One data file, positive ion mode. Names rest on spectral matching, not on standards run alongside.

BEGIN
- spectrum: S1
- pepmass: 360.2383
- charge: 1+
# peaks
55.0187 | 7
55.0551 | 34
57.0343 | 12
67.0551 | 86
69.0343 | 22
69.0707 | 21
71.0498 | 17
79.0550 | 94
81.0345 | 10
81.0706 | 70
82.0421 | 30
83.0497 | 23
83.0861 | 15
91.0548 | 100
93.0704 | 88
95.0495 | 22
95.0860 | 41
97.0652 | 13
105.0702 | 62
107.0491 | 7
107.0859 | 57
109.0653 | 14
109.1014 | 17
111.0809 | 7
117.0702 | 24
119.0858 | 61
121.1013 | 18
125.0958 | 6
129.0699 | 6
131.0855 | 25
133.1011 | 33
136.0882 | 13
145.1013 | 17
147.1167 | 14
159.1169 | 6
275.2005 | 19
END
Ion C18H34NO6+, likely [M+NH4]+ of C18H30O6; structure open. (p = 0.98). RT 3.2 min.
Assigned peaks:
- 55.0187 C3H3O+
- 55.0551 C4H7+
- 57.0343 C3H5O+
- 67.0551 C5H7+
- 69.0343 C4H5O+
- 69.0707 C5H9+
- 71.0498 C4H7O+
- 79.0550 C6H7+
- 81.0345 C5H5O+
- 81.0706 C6H9+
- 83.0497 C5H7O+
- 83.0861 C6H11+
- 91.0548 C7H7+
- 93.0704 C7H9+
- 95.0495 C6H7O+
- 95.0860 C7H11+
- 97.0652 C6H9O+
- 105.0702 C8H9+
- 107.0491 C7H7O+
- 107.0859 C8H11+
- 109.0653 C7H9O+
- 109.1014 C8H13+
- 111.0809 C7H11O+
- 117.0702 C9H9+
- 119.0858 C9H11+
- 121.1013 C9H13+
- 125.0958 C8H13O+
- 129.0699 C10H9+
- 131.0855 C10H11+
- 133.1011 C10H13+
- 136.0882 C9H12O+•
- 145.1013 C11H13+
- 147.1167 C11H15+
- 159.1169 C12H15+

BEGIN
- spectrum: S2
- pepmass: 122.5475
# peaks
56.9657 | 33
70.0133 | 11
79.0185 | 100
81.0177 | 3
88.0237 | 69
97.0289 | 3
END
Unknown. RT 3.2 min.

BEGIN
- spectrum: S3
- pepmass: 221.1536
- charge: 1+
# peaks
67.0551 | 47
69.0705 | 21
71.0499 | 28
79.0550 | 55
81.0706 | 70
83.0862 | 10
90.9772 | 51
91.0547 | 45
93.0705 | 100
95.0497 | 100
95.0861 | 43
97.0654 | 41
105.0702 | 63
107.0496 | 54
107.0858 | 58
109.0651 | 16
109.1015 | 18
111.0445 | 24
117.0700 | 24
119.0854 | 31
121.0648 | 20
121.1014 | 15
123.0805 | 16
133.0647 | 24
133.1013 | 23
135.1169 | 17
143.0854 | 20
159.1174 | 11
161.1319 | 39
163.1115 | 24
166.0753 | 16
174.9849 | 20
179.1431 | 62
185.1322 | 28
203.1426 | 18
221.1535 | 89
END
Ion formula C14H21O2+; adduct and structure open. (p = 1.00). RT 3.3 min.
Assigned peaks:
- 67.0551 C5H7+ (loss of C9H14O2)
- 69.0705 C5H9+ (loss of C9H12O2)
- 71.0499 C4H7O+ (loss of C10H14O)
- 79.0550 C6H7+ (loss of C8H14O2)
- 81.0706 C6H9+ (loss of C8H12O2)
- 83.0862 C6H11+ (loss of C8H10O2)
- 91.0547 C7H7+ (loss of C7H14O2)
- 93.0705 C7H9+ (loss of C7H12O2)
- 95.0497 C6H7O+ (loss of C8H14O)
- 95.0861 C7H11+ (loss of C7H10O2)
- 97.0654 C6H9O+ (loss of C8H12O)
- 105.0702 C8H9+ (loss of C6H12O2)
- 107.0496 C7H7O+ (loss of C7H14O)
- 107.0858 C8H11+ (loss of C6H10O2)
- 109.0651 C7H9O+ (loss of C7H12O)
- 109.1015 C8H13+ (loss of C6H8O2)
- 111.0445 C6H7O2+ (loss of C8H14)
- 117.0700 C9H9+ (loss of C5H12O2)
- 119.0854 C9H11+ (loss of C5H10O2)
- 121.0648 C8H9O+ (loss of C6H12O)
- 121.1014 C9H13+ (loss of C5H8O2)
- 123.0805 C8H11O+ (loss of C6H10O)
- 133.0647 C9H9O+ (loss of C5H12O)
- 133.1013 C10H13+ (loss of C4H8O2)
- 135.1169 C10H15+ (loss of C4H6O2)
- 143.0854 C11H11+ (loss of C3H10O2)
- 159.1174 C12H15+ (loss of C2H6O2)
- 161.1319 C12H17+ (loss of C2H4O2)
- 163.1115 C11H15O+ (loss of C3H6O)
- 179.1431 C12H19O+ (loss of C2H2O)
- 185.1322 C14H17+ (loss of 2 H2O)
- 203.1426 C14H19O+ (loss of H2O)
- 221.1535 C14H21O2+ precursor

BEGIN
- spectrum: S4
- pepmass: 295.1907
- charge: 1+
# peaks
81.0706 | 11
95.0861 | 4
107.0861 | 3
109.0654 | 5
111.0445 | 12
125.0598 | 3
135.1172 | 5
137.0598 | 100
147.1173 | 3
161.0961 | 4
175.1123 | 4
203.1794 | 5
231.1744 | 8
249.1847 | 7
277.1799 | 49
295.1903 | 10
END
Ion C17H27O4+, likely [M+H]+ of C17H26O4; structure open. (p = 0.84). RT 3.3 min.
Assigned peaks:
- 81.0706 C6H9+
- 95.0861 C7H11+
- 109.0654 C7H9O+ (loss of C10H18O3)
- 111.0445 C6H7O2+ (loss of C11H20O2)
- 135.1172 C10H15+ (loss of C7H12O4)
- 137.0598 C8H9O2+ (loss of C9H18O2)
- 161.0961 C11H13O+ (loss of C6H14O3)
- 175.1123 C12H15O+ (loss of C5H12O3)
- 203.1794 C15H23+ (loss of C2H4O4)
- 231.1744 C16H23O+ (loss of CH2O2 + H2O)
- 249.1847 C16H25O2+ (loss of CH2O2)
- 277.1799 C17H25O3+ (loss of H2O)
- 295.1903 C17H27O4+ precursor

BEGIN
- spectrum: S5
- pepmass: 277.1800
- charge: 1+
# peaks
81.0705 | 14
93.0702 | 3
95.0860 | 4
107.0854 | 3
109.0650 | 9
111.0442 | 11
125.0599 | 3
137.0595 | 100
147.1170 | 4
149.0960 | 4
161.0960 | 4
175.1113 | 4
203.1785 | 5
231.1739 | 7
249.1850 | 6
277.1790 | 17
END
Ion formula C17H25O3+; adduct and structure open. (p = 1.00). RT 3.3 min.
Assigned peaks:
- 81.0705 C6H9+ (loss of C11H16O3)
- 95.0860 C7H11+ (loss of C10H14O3)
- 109.0650 C7H9O+ (loss of C10H16O2)
- 111.0442 C6H7O2+ (loss of C11H18O)
- 137.0595 C8H9O2+ (loss of C9H16O)
- 147.1170 C11H15+ (loss of C6H10O3)
- 231.1739 C16H23O+ (loss of CH2O2)
- 249.1850 C16H25O2+ (loss of CO)
- 277.1790 C17H25O3+ precursor

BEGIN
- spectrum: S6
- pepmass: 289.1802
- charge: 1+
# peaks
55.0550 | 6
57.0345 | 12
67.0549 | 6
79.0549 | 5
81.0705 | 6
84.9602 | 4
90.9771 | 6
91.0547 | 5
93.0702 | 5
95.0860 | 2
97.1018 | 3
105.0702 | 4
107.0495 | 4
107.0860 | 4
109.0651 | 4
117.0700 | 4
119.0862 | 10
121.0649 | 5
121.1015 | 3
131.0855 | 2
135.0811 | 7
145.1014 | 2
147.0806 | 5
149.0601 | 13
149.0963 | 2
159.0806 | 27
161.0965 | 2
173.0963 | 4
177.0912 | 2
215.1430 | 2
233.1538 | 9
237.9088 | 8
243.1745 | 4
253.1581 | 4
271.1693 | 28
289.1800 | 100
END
Ion formula C18H25O3+; adduct and structure open. (p = 1.00). RT 3.4 min.
Assigned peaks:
- 55.0550 C4H7+
- 57.0345 C3H5O+
- 67.0549 C5H7+
- 79.0549 C6H7+
- 81.0705 C6H9+
- 91.0547 C7H7+ (loss of C11H18O3)
- 93.0702 C7H9+ (loss of C11H16O3)
- 95.0860 C7H11+ (loss of C11H14O3)
- 97.1018 C7H13+ (loss of C11H12O3)
- 105.0702 C8H9+ (loss of C10H16O3)
- 107.0495 C7H7O+ (loss of C11H18O2)
- 107.0860 C8H11+ (loss of C10H14O3)
- 109.0651 C7H9O+ (loss of C11H16O2)
- 117.0700 C9H9+ (loss of C9H16O3)
- 119.0862 C9H11+ (loss of C9H14O3)
- 121.0649 C8H9O+ (loss of C10H16O2)
- 121.1015 C9H13+ (loss of C9H12O3)
- 131.0855 C10H11+ (loss of C8H14O3)
- 135.0811 C9H11O+ (loss of C9H14O2)
- 145.1014 C11H13+ (loss of C7H12O3)
- 147.0806 C10H11O+ (loss of C8H14O2)
- 149.0601 C9H9O2+ (loss of C9H16O)
- 149.0963 C10H13O+ (loss of C8H12O2)
- 159.0806 C11H11O+ (loss of C7H14O2)
- 161.0965 C11H13O+ (loss of C7H12O2)
- 173.0963 C12H13O+ (loss of C6H12O2)
- 177.0912 C11H13O2+ (loss of C7H12O)
- 215.1430 C15H19O+ (loss of C3H6O2)
- 233.1538 C15H21O2+ (loss of C3H4O)
- 243.1745 C17H23O+ (loss of CH2O2)
- 253.1581 C18H21O+ (loss of 2 H2O)
- 271.1693 C18H23O2+ (loss of H2O)
- 289.1800 C18H25O3+ precursor

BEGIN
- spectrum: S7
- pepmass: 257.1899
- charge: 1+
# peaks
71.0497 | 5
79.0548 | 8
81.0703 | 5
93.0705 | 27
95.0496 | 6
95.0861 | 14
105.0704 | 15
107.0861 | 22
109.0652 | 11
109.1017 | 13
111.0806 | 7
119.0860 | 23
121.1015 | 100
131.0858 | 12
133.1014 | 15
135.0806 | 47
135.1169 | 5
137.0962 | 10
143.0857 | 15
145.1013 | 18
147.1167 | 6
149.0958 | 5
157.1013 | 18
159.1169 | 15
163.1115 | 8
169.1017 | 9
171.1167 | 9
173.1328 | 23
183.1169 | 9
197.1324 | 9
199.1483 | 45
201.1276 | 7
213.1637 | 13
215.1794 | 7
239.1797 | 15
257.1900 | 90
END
Ion formula C18H25O+; adduct and structure open. Class: Prenol lipids. (p = 1.00). RT 3.4 min.
Assigned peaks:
- 71.0497 C4H7O+ (loss of C14H18)
- 79.0548 C6H7+ (loss of C12H18O)
- 81.0703 C6H9+ (loss of C12H16O)
- 93.0705 C7H9+ (loss of C11H16O)
- 95.0496 C6H7O+ (loss of C12H18)
- 95.0861 C7H11+ (loss of C11H14O)
- 105.0704 C8H9+ (loss of C10H16O)
- 107.0861 C8H11+ (loss of C10H14O)
- 109.0652 C7H9O+ (loss of C11H16)
- 109.1017 C8H13+ (loss of C10H12O)
- 111.0806 C7H11O+ (loss of C11H14)
- 119.0860 C9H11+ (loss of C9H14O)
- 121.1015 C9H13+ (loss of C9H12O)
- 131.0858 C10H11+ (loss of C8H14O)
- 133.1014 C10H13+ (loss of C8H12O)
- 135.0806 C9H11O+ (loss of C9H14)
- 135.1169 C10H15+ (loss of C8H10O)
- 137.0962 C9H13O+ (loss of C9H12)
- 143.0857 C11H11+ (loss of C7H14O)
- 145.1013 C11H13+ (loss of C7H12O)
- 147.1167 C11H15+ (loss of C7H10O)
- 149.0958 C10H13O+ (loss of C8H12)
- 157.1013 C12H13+ (loss of C6H12O)
- 159.1169 C12H15+ (loss of C6H10O)
- 163.1115 C11H15O+ (loss of C7H10)
- 169.1017 C13H13+ (loss of C5H12O)
- 171.1167 C13H15+ (loss of C5H10O)
- 173.1328 C13H17+ (loss of C5H8O)
- 183.1169 C14H15+ (loss of C4H10O)
- 197.1324 C15H17+ (loss of C3H8O)
- 199.1483 C15H19+ (loss of C3H6O)
- 201.1276 C14H17O+ (loss of C4H8)
- 213.1637 C16H21+ (loss of C2H4O)
- 215.1794 C16H23+ (loss of C2H2O)
- 239.1797 C18H23+ (loss of H2O)
- 257.1900 C18H25O+ precursor

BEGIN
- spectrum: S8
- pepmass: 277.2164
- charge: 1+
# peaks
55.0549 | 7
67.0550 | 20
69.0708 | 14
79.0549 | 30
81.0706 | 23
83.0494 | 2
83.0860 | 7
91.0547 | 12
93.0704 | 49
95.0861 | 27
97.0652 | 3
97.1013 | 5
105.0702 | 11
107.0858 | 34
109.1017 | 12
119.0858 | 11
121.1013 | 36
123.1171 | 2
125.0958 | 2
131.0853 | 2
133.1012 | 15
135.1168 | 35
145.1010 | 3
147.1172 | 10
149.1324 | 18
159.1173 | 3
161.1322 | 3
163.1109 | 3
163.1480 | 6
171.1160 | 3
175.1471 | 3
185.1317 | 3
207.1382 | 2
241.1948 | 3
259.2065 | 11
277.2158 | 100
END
Ion formula C18H29O2+; adduct and structure open. (p = 1.00). RT 3.6 min.
Assigned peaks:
- 55.0549 C4H7+
- 67.0550 C5H7+
- 69.0708 C5H9+
- 79.0549 C6H7+ (loss of C12H22O2)
- 81.0706 C6H9+ (loss of C12H20O2)
- 83.0494 C5H7O+ (loss of C13H22O)
- 83.0860 C6H11+ (loss of C12H18O2)
- 91.0547 C7H7+ (loss of C11H22O2)
- 93.0704 C7H9+ (loss of C11H20O2)
- 95.0861 C7H11+ (loss of C11H18O2)
- 97.0652 C6H9O+ (loss of C12H20O)
- 97.1013 C7H13+ (loss of C11H16O2)
- 105.0702 C8H9+ (loss of C10H20O2)
- 107.0858 C8H11+ (loss of C10H18O2)
- 109.1017 C8H13+ (loss of C10H16O2)
- 119.0858 C9H11+ (loss of C9H18O2)
- 121.1013 C9H13+ (loss of C9H16O2)
- 123.1171 C9H15+ (loss of C9H14O2)
- 125.0958 C8H13O+ (loss of C10H16O)
- 131.0853 C10H11+ (loss of C8H18O2)
- 133.1012 C10H13+ (loss of C8H16O2)
- 135.1168 C10H15+ (loss of C8H14O2)
- 145.1010 C11H13+ (loss of C7H16O2)
- 147.1172 C11H15+ (loss of C7H14O2)
- 149.1324 C11H17+ (loss of C7H12O2)
- 159.1173 C12H15+ (loss of C6H14O2)
- 161.1322 C12H17+ (loss of C6H12O2)
- 163.1480 C12H19+ (loss of C6H10O2)
- 207.1382 C13H19O2+ (loss of C5H10)
- 241.1948 C18H25+ (loss of 2 H2O)
- 259.2065 C18H27O+ (loss of H2O)
- 277.2158 C18H29O2+ precursor

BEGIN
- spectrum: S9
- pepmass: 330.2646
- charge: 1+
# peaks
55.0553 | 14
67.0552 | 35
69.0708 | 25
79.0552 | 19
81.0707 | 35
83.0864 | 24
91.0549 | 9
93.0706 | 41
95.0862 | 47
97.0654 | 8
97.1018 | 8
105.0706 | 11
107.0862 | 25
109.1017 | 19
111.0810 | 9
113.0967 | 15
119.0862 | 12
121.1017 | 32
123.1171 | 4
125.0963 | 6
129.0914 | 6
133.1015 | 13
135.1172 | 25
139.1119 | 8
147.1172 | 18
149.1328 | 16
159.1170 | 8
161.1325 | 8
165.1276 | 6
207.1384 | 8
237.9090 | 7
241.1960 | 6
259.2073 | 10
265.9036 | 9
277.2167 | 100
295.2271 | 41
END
Ion formula C18H36NO4+; adduct and structure open. (p = 1.00). RT 3.6 min.
Assigned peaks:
- 55.0553 C4H7+
- 67.0552 C5H7+
- 69.0708 C5H9+
- 79.0552 C6H7+
- 81.0707 C6H9+
- 83.0864 C6H11+
- 91.0549 C7H7+
- 93.0706 C7H9+
- 95.0862 C7H11+
- 97.0654 C6H9O+
- 97.1018 C7H13+
- 105.0706 C8H9+
- 107.0862 C8H11+
- 109.1017 C8H13+
- 111.0810 C7H11O+
- 113.0967 C7H13O+
- 119.0862 C9H11+
- 121.1017 C9H13+
- 125.0963 C8H13O+
- 129.0914 C7H13O2+
- 133.1015 C10H13+ (loss of C8H23NO4)
- 135.1172 C10H15+ (loss of C8H21NO4)
- 139.1119 C9H15O+ (loss of C9H21NO3)
- 147.1172 C11H15+ (loss of C7H21NO4)
- 149.1328 C11H17+ (loss of C7H19NO4)
- 159.1170 C12H15+ (loss of C6H21NO4)
- 161.1325 C12H17+ (loss of C6H19NO4)
- 165.1276 C11H17O+ (loss of C7H19NO3)
- 241.1960 C18H25+ (loss of H11NO4)
- 259.2073 C18H27O+ (loss of H9NO3)
- 277.2167 C18H29O2+ (loss of 2 H2O + NH3)
- 295.2271 C18H31O3+ (loss of H2O + NH3)

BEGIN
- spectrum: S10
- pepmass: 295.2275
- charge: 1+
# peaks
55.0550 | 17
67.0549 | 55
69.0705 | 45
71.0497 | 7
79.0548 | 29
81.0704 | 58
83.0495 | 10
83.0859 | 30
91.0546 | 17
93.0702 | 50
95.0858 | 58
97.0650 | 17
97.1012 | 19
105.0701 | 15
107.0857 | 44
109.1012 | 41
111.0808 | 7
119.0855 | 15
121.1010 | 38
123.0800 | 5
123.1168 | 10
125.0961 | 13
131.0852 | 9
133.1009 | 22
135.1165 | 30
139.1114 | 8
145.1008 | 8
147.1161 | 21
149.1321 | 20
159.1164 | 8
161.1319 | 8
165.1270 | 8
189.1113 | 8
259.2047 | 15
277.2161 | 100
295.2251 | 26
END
Ion formula C18H31O3+; adduct and structure open. (p = 1.00) May be an in-source fragment of S9. RT 3.6 min.
Assigned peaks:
- 55.0550 C4H7+
- 67.0549 C5H7+
- 69.0705 C5H9+
- 71.0497 C4H7O+
- 79.0548 C6H7+
- 81.0704 C6H9+
- 83.0495 C5H7O+
- 83.0859 C6H11+
- 91.0546 C7H7+
- 93.0702 C7H9+
- 95.0858 C7H11+
- 97.0650 C6H9O+ (loss of C12H22O2)
- 97.1012 C7H13+ (loss of C11H18O3)
- 105.0701 C8H9+ (loss of C10H22O3)
- 107.0857 C8H11+ (loss of C10H20O3)
- 109.1012 C8H13+ (loss of C10H18O3)
- 111.0808 C7H11O+ (loss of C11H20O2)
- 119.0855 C9H11+ (loss of C9H20O3)
- 121.1010 C9H13+ (loss of C9H18O3)
- 123.0800 C8H11O+ (loss of C10H20O2)
- 123.1168 C9H15+ (loss of C9H16O3)
- 125.0961 C8H13O+ (loss of C10H18O2)
- 131.0852 C10H11+ (loss of C8H20O3)
- 133.1009 C10H13+ (loss of C8H18O3)
- 135.1165 C10H15+ (loss of C8H16O3)
- 139.1114 C9H15O+ (loss of C9H16O2)
- 145.1008 C11H13+ (loss of C7H18O3)
- 149.1321 C11H17+ (loss of C7H14O3)
- 159.1164 C12H15+ (loss of C6H16O3)
- 161.1319 C12H17+ (loss of C6H14O3)
- 165.1270 C11H17O+ (loss of C7H14O2)
- 259.2047 C18H27O+ (loss of 2 H2O)
- 277.2161 C18H29O2+ (loss of H2O)
- 295.2251 C18H31O3+ precursor

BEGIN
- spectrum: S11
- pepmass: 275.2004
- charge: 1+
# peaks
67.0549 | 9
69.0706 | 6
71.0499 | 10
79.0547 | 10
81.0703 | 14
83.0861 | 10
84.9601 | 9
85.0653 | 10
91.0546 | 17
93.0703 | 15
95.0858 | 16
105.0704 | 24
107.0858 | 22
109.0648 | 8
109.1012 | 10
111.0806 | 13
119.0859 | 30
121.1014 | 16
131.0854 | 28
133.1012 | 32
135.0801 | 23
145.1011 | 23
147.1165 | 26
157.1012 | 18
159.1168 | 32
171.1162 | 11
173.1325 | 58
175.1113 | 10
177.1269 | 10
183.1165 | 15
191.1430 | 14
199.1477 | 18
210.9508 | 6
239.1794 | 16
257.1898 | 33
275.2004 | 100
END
Ion formula C18H27O2+; adduct and structure open. Class: Prenol lipids. (p = 1.00). RT 3.6 min.
Assigned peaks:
- 67.0549 C5H7+
- 69.0706 C5H9+
- 71.0499 C4H7O+
- 79.0547 C6H7+ (loss of C12H20O2)
- 81.0703 C6H9+ (loss of C12H18O2)
- 83.0861 C6H11+ (loss of C12H16O2)
- 85.0653 C5H9O+ (loss of C13H18O)
- 91.0546 C7H7+ (loss of C11H20O2)
- 93.0703 C7H9+ (loss of C11H18O2)
- 95.0858 C7H11+ (loss of C11H16O2)
- 105.0704 C8H9+ (loss of C10H18O2)
- 107.0858 C8H11+ (loss of C10H16O2)
- 109.0648 C7H9O+ (loss of C11H18O)
- 109.1012 C8H13+ (loss of C10H14O2)
- 111.0806 C7H11O+ (loss of C11H16O)
- 119.0859 C9H11+ (loss of C9H16O2)
- 121.1014 C9H13+ (loss of C9H14O2)
- 131.0854 C10H11+ (loss of C8H16O2)
- 133.1012 C10H13+ (loss of C8H14O2)
- 135.0801 C9H11O+ (loss of C9H16O)
- 145.1011 C11H13+ (loss of C7H14O2)
- 147.1165 C11H15+ (loss of C7H12O2)
- 157.1012 C12H13+ (loss of C6H14O2)
- 159.1168 C12H15+ (loss of C6H12O2)
- 173.1325 C13H17+ (loss of C5H10O2)
- 175.1113 C12H15O+ (loss of C6H12O)
- 177.1269 C12H17O+ (loss of C6H10O)
- 191.1430 C13H19O+ (loss of C5H8O)
- 199.1477 C15H19+ (loss of C3H8O2)
- 239.1794 C18H23+ (loss of 2 H2O)
- 257.1898 C18H25O+ (loss of H2O)
- 275.2004 C18H27O2+ precursor

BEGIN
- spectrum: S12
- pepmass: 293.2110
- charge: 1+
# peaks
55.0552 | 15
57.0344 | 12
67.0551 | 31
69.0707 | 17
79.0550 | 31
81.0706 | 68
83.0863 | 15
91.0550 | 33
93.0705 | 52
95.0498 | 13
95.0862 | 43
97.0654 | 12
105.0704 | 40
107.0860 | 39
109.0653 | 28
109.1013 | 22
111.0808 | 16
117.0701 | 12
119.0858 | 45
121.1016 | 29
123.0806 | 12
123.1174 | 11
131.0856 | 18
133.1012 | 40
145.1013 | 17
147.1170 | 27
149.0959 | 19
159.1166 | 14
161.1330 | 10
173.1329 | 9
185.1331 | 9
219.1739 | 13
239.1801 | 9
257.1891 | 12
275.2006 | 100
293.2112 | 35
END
Ion formula C18H29O3+; adduct and structure open. (p = 0.99). RT 3.6 min.
Assigned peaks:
- 55.0552 C4H7+
- 57.0344 C3H5O+
- 67.0551 C5H7+
- 69.0707 C5H9+
- 79.0550 C6H7+
- 81.0706 C6H9+
- 83.0863 C6H11+
- 91.0550 C7H7+
- 93.0705 C7H9+
- 95.0498 C6H7O+ (loss of C12H22O2)
- 95.0862 C7H11+ (loss of C11H18O3)
- 97.0654 C6H9O+ (loss of C12H20O2)
- 105.0704 C8H9+ (loss of C10H20O3)
- 107.0860 C8H11+ (loss of C10H18O3)
- 109.0653 C7H9O+ (loss of C11H20O2)
- 109.1013 C8H13+ (loss of C10H16O3)
- 111.0808 C7H11O+ (loss of C11H18O2)
- 117.0701 C9H9+ (loss of C9H20O3)
- 119.0858 C9H11+ (loss of C9H18O3)
- 121.1016 C9H13+ (loss of C9H16O3)
- 123.0806 C8H11O+ (loss of C10H18O2)
- 123.1174 C9H15+ (loss of C9H14O3)
- 131.0856 C10H11+ (loss of C8H18O3)
- 133.1012 C10H13+ (loss of C8H16O3)
- 145.1013 C11H13+ (loss of C7H16O3)
- 147.1170 C11H15+ (loss of C7H14O3)
- 149.0959 C10H13O+ (loss of C8H16O2)
- 159.1166 C12H15+ (loss of C6H14O3)
- 161.1330 C12H17+ (loss of C6H12O3)
- 173.1329 C13H17+ (loss of C5H12O3)
- 219.1739 C15H23O+ (loss of C3H6O2)
- 239.1801 C18H23+ (loss of 3 H2O)
- 257.1891 C18H25O+ (loss of 2 H2O)
- 275.2006 C18H27O2+ (loss of H2O)
- 293.2112 C18H29O3+ precursor

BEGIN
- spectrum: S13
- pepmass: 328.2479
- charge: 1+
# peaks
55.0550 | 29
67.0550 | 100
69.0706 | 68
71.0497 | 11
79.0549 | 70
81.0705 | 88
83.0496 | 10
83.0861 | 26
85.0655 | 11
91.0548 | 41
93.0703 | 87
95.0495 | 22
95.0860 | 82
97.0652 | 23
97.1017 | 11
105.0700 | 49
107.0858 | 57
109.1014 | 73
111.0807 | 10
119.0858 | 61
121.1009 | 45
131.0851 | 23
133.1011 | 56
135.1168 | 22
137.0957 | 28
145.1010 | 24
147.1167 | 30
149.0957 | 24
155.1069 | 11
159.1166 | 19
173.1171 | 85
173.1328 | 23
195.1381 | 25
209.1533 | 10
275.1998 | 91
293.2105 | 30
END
Ion C18H34NO4+, likely [M+NH4]+ of C18H30O4; structure open. (p = 0.96). RT 3.7 min.
Assigned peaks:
- 55.0550 C4H7+
- 67.0550 C5H7+
- 69.0706 C5H9+
- 71.0497 C4H7O+
- 79.0549 C6H7+
- 81.0705 C6H9+
- 83.0496 C5H7O+
- 83.0861 C6H11+
- 85.0655 C5H9O+
- 91.0548 C7H7+
- 93.0703 C7H9+
- 95.0495 C6H7O+
- 95.0860 C7H11+
- 97.0652 C6H9O+
- 97.1017 C7H13+
- 105.0700 C8H9+
- 107.0858 C8H11+
- 109.1014 C8H13+
- 111.0807 C7H11O+
- 119.0858 C9H11+
- 121.1009 C9H13+
- 131.0851 C10H11+ (loss of C8H23NO4)
- 133.1011 C10H13+ (loss of C8H21NO4)
- 135.1168 C10H15+ (loss of C8H19NO4)
- 137.0957 C9H13O+ (loss of C9H21NO3)
- 145.1010 C11H13+ (loss of C7H21NO4)
- 147.1167 C11H15+ (loss of C7H19NO4)
- 149.0957 C10H13O+ (loss of C8H21NO3)
- 155.1069 C9H15O2+ (loss of C9H19NO2)
- 159.1166 C12H15+ (loss of C6H19NO4)
- 173.1171 C9H17O3+ (loss of C9H17NO)
- 173.1328 C13H17+ (loss of C5H17NO4)
- 195.1381 C12H19O2+ (loss of C6H15NO2)
- 209.1533 C13H21O2+ (loss of C5H13NO2)
- 275.1998 C18H27O2+ (loss of 2 H2O + NH3)
- 293.2105 C18H29O3+ (loss of H2O + NH3)

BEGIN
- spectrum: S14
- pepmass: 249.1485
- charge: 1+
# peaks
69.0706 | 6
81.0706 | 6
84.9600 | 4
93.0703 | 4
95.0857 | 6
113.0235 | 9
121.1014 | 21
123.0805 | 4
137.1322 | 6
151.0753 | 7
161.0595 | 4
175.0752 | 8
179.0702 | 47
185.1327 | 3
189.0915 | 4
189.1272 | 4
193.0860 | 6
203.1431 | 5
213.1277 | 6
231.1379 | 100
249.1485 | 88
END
Ion C15H21O3+, likely [M+H]+ of C15H20O3; structure open. (p = 0.77). RT 3.8 min.
Assigned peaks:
- 69.0706 C5H9+ (loss of C10H12O3)
- 81.0706 C6H9+ (loss of C9H12O3)
- 95.0857 C7H11+ (loss of C8H10O3)
- 113.0235 C5H5O3+ (loss of C10H16)
- 121.1014 C9H13+ (loss of C6H8O3)
- 123.0805 C8H11O+ (loss of C7H10O2)
- 137.1322 C10H17+ (loss of C5H4O3)
- 151.0753 C9H11O2+ (loss of C6H10O)
- 161.0595 C10H9O2+ (loss of C5H12O)
- 175.0752 C11H11O2+ (loss of C4H10O)
- 179.0702 C10H11O3+ (loss of C5H10)
- 193.0860 C11H13O3+ (loss of C4H8)
- 203.1431 C14H19O+ (loss of CH2O2)
- 213.1277 C15H17O+ (loss of 2 H2O)
- 231.1379 C15H19O2+ (loss of H2O)
- 249.1485 C15H21O3+ precursor

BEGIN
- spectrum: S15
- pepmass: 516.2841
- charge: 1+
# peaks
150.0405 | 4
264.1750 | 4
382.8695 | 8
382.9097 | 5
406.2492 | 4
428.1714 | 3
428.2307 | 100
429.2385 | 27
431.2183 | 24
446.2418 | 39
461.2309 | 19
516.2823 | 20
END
No confident match or formula. RT 4.1 min.

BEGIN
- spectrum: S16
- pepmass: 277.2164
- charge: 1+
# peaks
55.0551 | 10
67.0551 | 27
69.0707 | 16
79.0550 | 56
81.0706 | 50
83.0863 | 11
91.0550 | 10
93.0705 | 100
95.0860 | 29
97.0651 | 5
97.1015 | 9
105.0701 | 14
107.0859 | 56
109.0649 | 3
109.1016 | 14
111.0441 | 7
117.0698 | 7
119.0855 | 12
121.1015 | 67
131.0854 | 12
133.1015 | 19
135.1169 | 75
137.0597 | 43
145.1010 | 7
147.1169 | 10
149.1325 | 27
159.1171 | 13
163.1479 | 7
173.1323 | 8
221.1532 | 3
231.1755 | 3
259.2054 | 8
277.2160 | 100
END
Ion formula C18H29O2+; adduct and structure open. Class: Fatty Acyls. (p = 1.00). RT 4.1 min.
Assigned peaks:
- 55.0551 C4H7+
- 67.0551 C5H7+
- 69.0707 C5H9+
- 79.0550 C6H7+ (loss of C12H22O2)
- 81.0706 C6H9+ (loss of C12H20O2)
- 83.0863 C6H11+ (loss of C12H18O2)
- 91.0550 C7H7+ (loss of C11H22O2)
- 93.0705 C7H9+ (loss of C11H20O2)
- 95.0860 C7H11+ (loss of C11H18O2)
- 97.0651 C6H9O+ (loss of C12H20O)
- 97.1015 C7H13+ (loss of C11H16O2)
- 105.0701 C8H9+ (loss of C10H20O2)
- 107.0859 C8H11+ (loss of C10H18O2)
- 109.1016 C8H13+ (loss of C10H16O2)
- 111.0441 C6H7O2+ (loss of C12H22)
- 117.0698 C9H9+ (loss of C9H20O2)
- 119.0855 C9H11+ (loss of C9H18O2)
- 121.1015 C9H13+ (loss of C9H16O2)
- 131.0854 C10H11+ (loss of C8H18O2)
- 133.1015 C10H13+ (loss of C8H16O2)
- 135.1169 C10H15+ (loss of C8H14O2)
- 137.0597 C8H9O2+ (loss of C10H20)
- 145.1010 C11H13+ (loss of C7H16O2)
- 147.1169 C11H15+ (loss of C7H14O2)
- 149.1325 C11H17+ (loss of C7H12O2)
- 159.1171 C12H15+ (loss of C6H14O2)
- 163.1479 C12H19+ (loss of C6H10O2)
- 173.1323 C13H17+ (loss of C5H12O2)
- 259.2054 C18H27O+ (loss of H2O)
- 277.2160 C18H29O2+ precursor

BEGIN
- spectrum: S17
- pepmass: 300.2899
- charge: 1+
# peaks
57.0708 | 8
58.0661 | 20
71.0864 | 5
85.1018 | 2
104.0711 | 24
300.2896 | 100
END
Ion formula C18H38NO2+; adduct and structure open. (p = 1.00). RT 4.1 min.
Assigned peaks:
- 57.0708 C4H9+
- 58.0661 C3H8N+
- 71.0864 C5H11+
- 85.1018 C6H13+
- 104.0711 C4H10NO2+ (loss of C14H28)
- 300.2896 C18H38NO2+ precursor
Ranked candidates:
- laurcetium, CCCCCCCCCCCC[N+](C)(C)CC(=O)OCC as [M]+ (0.06)
- carboxymethyl-dimethyl-tetradecylazanium, CCCCCCCCCCCCCC[N+](C)(C)CC(=O)O as [M+H]+ (0.04)
- something else (0.90)

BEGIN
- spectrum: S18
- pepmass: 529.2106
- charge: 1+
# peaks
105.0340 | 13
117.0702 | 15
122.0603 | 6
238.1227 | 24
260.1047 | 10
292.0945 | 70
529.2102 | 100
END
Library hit: Asperphenamate; C32H30N2O4; [M+Na]+; N(C(=O)c1ccccc1)C(Cc1ccccc1)C(=O)OCC(Cc1ccccc1)NC(=O)c1ccccc1. (Carboxylic acids and derivatives). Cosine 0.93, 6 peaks. RT 4.3 min.
Assigned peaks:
- 105.0340 C7H5O+ benzoyl
- 117.0702 C9H9+
- 122.0603 C7H8NO+ (*NC(=O)c1ccccc1)
- 238.1227 C16H16NO+ (*CC(Cc1ccccc1)NC(=O)c1ccccc1)
- 260.1047 C16H15NNaO+
- 292.0945 C16H15NNaO3+
- 529.2102 C32H30N2NaO4+ precursor

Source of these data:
Sample origin: Trichosanthes ovigera
Instrument: Q Exactive
Run details: method: Q Exactive, reverse phase C18, ESI positive; extract: ethyl acetate (100%); material: leaves
Data set: sdiv ecometabolomics toydataset
